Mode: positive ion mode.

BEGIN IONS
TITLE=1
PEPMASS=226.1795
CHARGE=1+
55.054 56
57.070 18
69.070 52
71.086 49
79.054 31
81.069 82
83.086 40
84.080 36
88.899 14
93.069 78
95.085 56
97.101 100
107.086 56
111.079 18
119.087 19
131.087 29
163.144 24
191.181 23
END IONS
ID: Ion formula C13H24NO2+; adduct and structure open. Confidence 1.00. It comes off at 103.3 min.
Assigned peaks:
- 55.054 C4H7+
- 57.070 C4H9+
- 69.070 C5H9+
- 71.086 C5H11+
- 79.054 C6H7+
- 81.069 C6H9+
- 83.086 C6H11+
- 84.080 C5H10N+
- 95.085 C7H11+
- 97.101 C7H13+
- 107.086 C8H11+

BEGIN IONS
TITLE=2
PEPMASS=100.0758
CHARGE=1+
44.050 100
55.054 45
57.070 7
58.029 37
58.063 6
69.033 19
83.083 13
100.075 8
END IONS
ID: C5H10NO+; most likely C5H9NO as [M+H]+. No structure assigned. Confidence 0.97. It comes off at 104.0 min.
Assigned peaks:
- 44.050 C2H6N+
- 55.054 C4H7+
- 57.070 C4H9+
- 58.029 C2H4NO+
- 69.033 C4H5O+
- 100.075 precursor

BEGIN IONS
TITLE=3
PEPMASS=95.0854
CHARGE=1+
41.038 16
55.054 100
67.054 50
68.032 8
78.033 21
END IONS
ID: Ion formula C7H11+; adduct and structure open. Confidence 0.98. It comes off at 104.6 min.
Assigned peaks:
- 41.038 C3H5+
- 55.054 C4H7+
- 67.054 C5H7+

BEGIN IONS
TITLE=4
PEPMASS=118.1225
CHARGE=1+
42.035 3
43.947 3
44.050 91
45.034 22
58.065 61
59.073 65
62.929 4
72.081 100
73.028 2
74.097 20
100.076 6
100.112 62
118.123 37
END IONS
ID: N,N-Diethylethanolamine, C6H15NO, [M+H]+, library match (level 2). SMILES CCN(CC)CCO. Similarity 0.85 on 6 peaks. It comes off at 105.0 min.
Assigned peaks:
- 44.050 C2H6N+
- 45.034 C2H5O+
- 58.065 C3H8N+
- 72.081 C4H10N+
- 74.097 C4H12N+
- 100.112 C6H14N+
- 118.123 precursor

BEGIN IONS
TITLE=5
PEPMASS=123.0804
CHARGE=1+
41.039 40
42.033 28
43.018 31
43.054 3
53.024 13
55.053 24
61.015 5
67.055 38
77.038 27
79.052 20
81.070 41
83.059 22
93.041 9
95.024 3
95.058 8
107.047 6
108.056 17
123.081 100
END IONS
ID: Ion formula C8H11O+; adduct and structure open. Confidence 1.00. It comes off at 105.3 min.
Assigned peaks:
- 41.039 C3H5+
- 43.018 C2H3O+
- 43.054 C3H7+
- 55.053 C4H7+
- 67.055 C5H7+
- 77.038 C6H5+
- 81.070 C6H9+
- 108.056 C7H8O+•
- 123.081 precursor

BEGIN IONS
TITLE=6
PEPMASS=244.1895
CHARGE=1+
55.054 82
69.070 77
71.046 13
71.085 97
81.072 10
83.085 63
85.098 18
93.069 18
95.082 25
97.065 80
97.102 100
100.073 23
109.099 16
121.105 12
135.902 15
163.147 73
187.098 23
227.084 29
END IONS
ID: Ion formula C13H26NO3+; adduct and structure open. Confidence 0.91. It comes off at 105.4 min.
Assigned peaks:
- 55.054 C4H7+
- 69.070 C5H9+
- 71.085 C5H11+
- 83.085 C6H11+
- 93.069 C7H9+
- 97.065 C6H9O+
- 97.102 C7H13+
- 163.147 C12H19+

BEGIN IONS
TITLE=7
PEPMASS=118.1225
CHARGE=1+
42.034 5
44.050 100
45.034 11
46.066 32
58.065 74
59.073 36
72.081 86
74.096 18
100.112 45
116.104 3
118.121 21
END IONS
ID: Neutral formula C6H15NO ([M+H]+); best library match N,N-Diethylethanolamine, SMILES CCN(CC)CCO. Belongs to Organonitrogen compounds. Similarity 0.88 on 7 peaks. It comes off at 105.6 min.
Assigned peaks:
- 44.050 C2H6N+
- 45.034 C2H5O+
- 46.066 C2H8N+
- 58.065 C3H8N+
- 72.081 C4H10N+
- 74.096 C4H12N+
- 100.112 C6H14N+
- 118.121 precursor

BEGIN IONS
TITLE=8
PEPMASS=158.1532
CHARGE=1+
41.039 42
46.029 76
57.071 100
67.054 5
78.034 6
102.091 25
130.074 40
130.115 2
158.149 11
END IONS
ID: C9H20NO+; most likely C9H19NO as [M+H]+. No structure assigned. Likely class: Carboxylic acids and derivatives. Confidence 0.97. It comes off at 105.8 min.
Assigned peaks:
- 41.039 C3H5+
- 46.029 CH4NO+
- 57.071 C4H9+
- 67.054 C5H7+
- 102.091 C5H12NO+

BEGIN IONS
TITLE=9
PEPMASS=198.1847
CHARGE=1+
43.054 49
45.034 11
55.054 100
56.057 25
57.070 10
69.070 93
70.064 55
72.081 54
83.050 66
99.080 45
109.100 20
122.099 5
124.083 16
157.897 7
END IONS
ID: C12H24NO+; most likely C12H23NO as [M+H]+. No structure assigned. Confidence 0.95. It comes off at 105.9 min.
Assigned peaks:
- 43.054 C3H7+
- 45.034 C2H5O+
- 55.054 C4H7+
- 57.070 C4H9+
- 69.070 C5H9+
- 70.064 C4H8N+
- 72.081 C4H10N+
- 83.050 C5H7O+
- 99.080 C6H11O+
- 109.100 C8H13+

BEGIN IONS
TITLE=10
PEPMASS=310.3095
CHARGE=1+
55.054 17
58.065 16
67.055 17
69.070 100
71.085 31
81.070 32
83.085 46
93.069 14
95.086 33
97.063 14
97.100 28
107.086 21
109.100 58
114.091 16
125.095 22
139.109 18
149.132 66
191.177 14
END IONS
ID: C20H40NO+; most likely C20H39NO as [M+H]+. No structure assigned. Confidence 0.85. It comes off at 106.3 min.
Assigned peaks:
- 55.054 C4H7+
- 58.065 C3H8N+
- 67.055 C5H7+
- 69.070 C5H9+
- 71.085 C5H11+
- 81.070 C6H9+
- 83.085 C6H11+
- 93.069 C7H9+
- 95.086 C7H11+
- 97.100 C7H13+
- 107.086 C8H11+
- 109.100 C8H13+
- 114.091 C6H12NO+
- 125.095 C8H13O+
- 149.132 C11H17+

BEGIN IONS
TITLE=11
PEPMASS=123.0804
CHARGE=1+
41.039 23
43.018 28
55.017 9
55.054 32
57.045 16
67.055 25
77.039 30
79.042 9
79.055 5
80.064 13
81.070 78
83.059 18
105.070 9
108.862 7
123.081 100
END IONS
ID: Ion formula C8H11O+; adduct and structure open. Confidence 1.00. It comes off at 106.4 min.
Assigned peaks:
- 41.039 C3H5+
- 43.018 C2H3O+
- 55.054 C4H7+
- 67.055 C5H7+
- 77.039 C6H5+
- 81.070 C6H9+
- 105.070 C8H9+
- 123.081 precursor

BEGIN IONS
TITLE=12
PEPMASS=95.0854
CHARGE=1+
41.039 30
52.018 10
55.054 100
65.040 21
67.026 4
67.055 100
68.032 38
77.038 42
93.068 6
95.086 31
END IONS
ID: Ion formula C7H11+; adduct and structure open. Confidence 1.00. It comes off at 106.4 min.
Assigned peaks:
- 41.039 C3H5+
- 55.054 C4H7+
- 65.040 C5H5+
- 67.055 C5H7+
- 95.086 precursor

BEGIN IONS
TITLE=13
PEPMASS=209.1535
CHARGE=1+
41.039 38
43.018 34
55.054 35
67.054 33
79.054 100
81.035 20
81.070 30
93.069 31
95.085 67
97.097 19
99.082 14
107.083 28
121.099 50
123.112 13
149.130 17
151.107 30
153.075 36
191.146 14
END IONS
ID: Ion formula C13H21O2+; adduct and structure open. Confidence 1.00. It comes off at 106.6 min.
Possible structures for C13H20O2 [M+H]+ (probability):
- CC(=O)C=CC12OC1(C)CCCC2(C)C 0.33
- Isobornyl acrylate, C=CC(=O)OC1CC2CCC1(C)C2(C)C 0.05
- other 0.62
Assigned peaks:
- 41.039 C3H5+
- 43.018 C2H3O+
- 55.054 C4H7+
- 67.054 C5H7+
- 79.054 C6H7+
- 81.070 C6H9+
- 95.085 C7H11+

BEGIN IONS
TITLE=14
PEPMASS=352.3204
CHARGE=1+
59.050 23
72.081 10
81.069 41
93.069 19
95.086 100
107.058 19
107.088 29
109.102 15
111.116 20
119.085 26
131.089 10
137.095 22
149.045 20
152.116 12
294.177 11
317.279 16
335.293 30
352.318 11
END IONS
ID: Ion formula C22H42NO2+; adduct and structure open. Confidence 0.93. It comes off at 106.6 min.
Assigned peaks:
- 59.050 C3H7O+
- 72.081 C4H10N+
- 81.069 C6H9+
- 93.069 C7H9+
- 95.086 C7H11+
- 111.116 C8H15+
- 119.085 C9H11+
- 137.095 C9H13O+
- 335.293 C22H39O2+
- 352.318 precursor

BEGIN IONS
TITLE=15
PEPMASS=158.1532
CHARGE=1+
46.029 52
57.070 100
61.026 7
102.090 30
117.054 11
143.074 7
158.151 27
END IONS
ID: C9H20NO+; most likely C9H19NO as [M+H]+. No structure assigned. Confidence 0.97. It comes off at 106.7 min.
Assigned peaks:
- 46.029 CH4NO+
- 57.070 C4H9+
- 102.090 C5H12NO+

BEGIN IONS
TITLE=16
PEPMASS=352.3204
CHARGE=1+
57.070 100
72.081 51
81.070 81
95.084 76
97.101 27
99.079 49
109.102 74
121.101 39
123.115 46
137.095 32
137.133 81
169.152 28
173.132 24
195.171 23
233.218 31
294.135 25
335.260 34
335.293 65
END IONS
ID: Ion formula C22H42NO2+; adduct and structure open. Confidence 1.00. It comes off at 107.1 min.
Assigned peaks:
- 57.070 C4H9+
- 81.070 C6H9+
- 95.084 C7H11+
- 97.101 C7H13+
- 109.102 C8H13+
- 121.101 C9H13+
- 137.095 C9H13O+
- 137.133 C10H17+
- 173.132 C13H17+
- 335.293 C22H39O2+

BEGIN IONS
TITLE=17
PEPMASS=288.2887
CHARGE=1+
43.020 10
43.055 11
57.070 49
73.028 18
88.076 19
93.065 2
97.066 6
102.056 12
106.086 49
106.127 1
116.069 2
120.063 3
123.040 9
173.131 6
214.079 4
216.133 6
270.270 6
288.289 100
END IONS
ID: Ion formula C17H38NO2+; adduct and structure open. Confidence 1.00. It comes off at 107.2 min.
Assigned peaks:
- 43.055 C3H7+
- 57.070 C4H9+
- 73.028 C3H5O2+
- 97.066 C6H9O+
- 288.289 precursor

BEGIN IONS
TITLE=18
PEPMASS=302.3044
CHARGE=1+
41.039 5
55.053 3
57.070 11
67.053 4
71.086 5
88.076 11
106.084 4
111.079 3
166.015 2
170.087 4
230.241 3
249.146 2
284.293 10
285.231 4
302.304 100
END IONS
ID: Ion formula C18H40NO2+; adduct and structure open. Confidence 1.00. It comes off at 107.9 min.
Possible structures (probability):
- stearic acid, CCCCCCCCCCCCCCCCCC(=O)O as [M+NH4]+ 0.30
- 2,2'-(Tetradecylimino)diethanol, CCCCCCCCCCCCCCN(CCO)CCO as [M+H]+ 0.25
- other 0.45
Assigned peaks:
- 41.039 C3H5+
- 55.053 C4H7+
- 57.070 C4H9+
- 71.086 C5H11+
- 88.076 C4H10NO+
- 284.293 C18H38NO+
- 302.304 precursor

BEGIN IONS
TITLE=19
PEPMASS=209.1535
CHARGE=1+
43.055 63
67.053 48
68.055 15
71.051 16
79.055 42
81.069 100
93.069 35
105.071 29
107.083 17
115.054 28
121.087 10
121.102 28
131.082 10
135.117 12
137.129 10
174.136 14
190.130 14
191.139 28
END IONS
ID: Ion formula C13H21O2+; adduct and structure open. Confidence 1.00. It comes off at 108.3 min.
Assigned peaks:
- 43.055 C3H7+
- 79.055 C6H7+
- 81.069 C6H9+
- 93.069 C7H9+
- 105.071 C8H9+
- 135.117 C10H15+

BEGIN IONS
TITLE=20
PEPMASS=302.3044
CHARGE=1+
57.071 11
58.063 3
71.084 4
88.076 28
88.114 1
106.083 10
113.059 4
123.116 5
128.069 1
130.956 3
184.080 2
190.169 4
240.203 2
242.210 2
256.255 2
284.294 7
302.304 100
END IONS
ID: Ion formula C18H40NO2+; adduct and structure open. Confidence 1.00. It comes off at 109.2 min.
Possible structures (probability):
- stearic acid, CCCCCCCCCCCCCCCCCC(=O)O as [M+NH4]+ 0.30
- 2,2'-(Tetradecylimino)diethanol, CCCCCCCCCCCCCCN(CCO)CCO as [M+H]+ 0.25
- other 0.45
Assigned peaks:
- 57.071 C4H9+
- 88.076 C4H10NO+
- 123.116 C9H15+
- 284.294 C18H38NO+
- 302.304 precursor

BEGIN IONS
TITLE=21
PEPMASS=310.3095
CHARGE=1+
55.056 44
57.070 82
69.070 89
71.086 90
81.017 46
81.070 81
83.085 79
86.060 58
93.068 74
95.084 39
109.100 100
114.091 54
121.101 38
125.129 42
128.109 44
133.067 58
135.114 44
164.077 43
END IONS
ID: Ion formula C20H40NO+; adduct and structure open. Confidence 0.91. It comes off at 110.9 min.
Assigned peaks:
- 57.070 C4H9+
- 69.070 C5H9+
- 71.086 C5H11+
- 81.070 C6H9+
- 83.085 C6H11+
- 86.060 C4H8NO+
- 109.100 C8H13+
- 114.091 C6H12NO+
- 121.101 C9H13+

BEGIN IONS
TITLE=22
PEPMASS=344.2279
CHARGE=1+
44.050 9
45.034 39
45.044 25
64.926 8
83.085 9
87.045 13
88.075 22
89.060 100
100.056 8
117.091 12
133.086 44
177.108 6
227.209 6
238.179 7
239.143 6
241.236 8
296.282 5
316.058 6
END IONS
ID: Ion formula C14H34NO8+; adduct and structure open. Likely class: Organooxygen compounds. Confidence 0.99. It comes off at 111.7 min.
Assigned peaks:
- 45.034 C2H5O+
- 83.085 C6H11+
- 89.060 C4H9O2+
- 117.091 C6H13O2+
- 133.086 C6H13O3+

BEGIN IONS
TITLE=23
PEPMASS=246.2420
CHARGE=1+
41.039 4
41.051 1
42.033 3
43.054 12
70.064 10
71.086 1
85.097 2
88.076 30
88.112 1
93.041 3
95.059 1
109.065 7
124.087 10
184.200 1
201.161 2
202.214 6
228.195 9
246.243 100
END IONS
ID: Ion formula C14H32NO2+; adduct and structure open. Likely class: Fatty Acyls. Confidence 0.98. It comes off at 116.9 min.
Assigned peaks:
- 41.039 C3H5+
- 43.054 C3H7+
- 246.243 precursor

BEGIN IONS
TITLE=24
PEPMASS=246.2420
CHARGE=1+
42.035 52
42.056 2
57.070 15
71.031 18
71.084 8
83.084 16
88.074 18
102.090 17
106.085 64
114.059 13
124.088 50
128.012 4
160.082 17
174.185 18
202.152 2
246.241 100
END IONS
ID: C14H32NO2+; most likely C14H31NO2 as [M+H]+. No structure assigned. Confidence 0.92. It comes off at 118.4 min.
Possible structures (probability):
- 2-[decyl(2-hydroxyethyl)amino]ethanol, CCCCCCCCCCN(CCO)CCO as [M+H]+ 0.34
- Myristic acid, CCCCCCCCCCCCCC(=O)O as [M+NH4]+ 0.10
- other 0.56
Assigned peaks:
- 42.035 C2H4N+
- 57.070 C4H9+
- 83.084 C6H11+
- 102.090 C5H12NO+
- 106.085 C4H12NO2+
- 174.185 C10H24NO+
- 246.241 precursor

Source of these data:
Organism: Homo sapiens
Mass spectrometer: 6545 Q-TOF LC/MS
This injection: dose: 12 uL injection
Dataset: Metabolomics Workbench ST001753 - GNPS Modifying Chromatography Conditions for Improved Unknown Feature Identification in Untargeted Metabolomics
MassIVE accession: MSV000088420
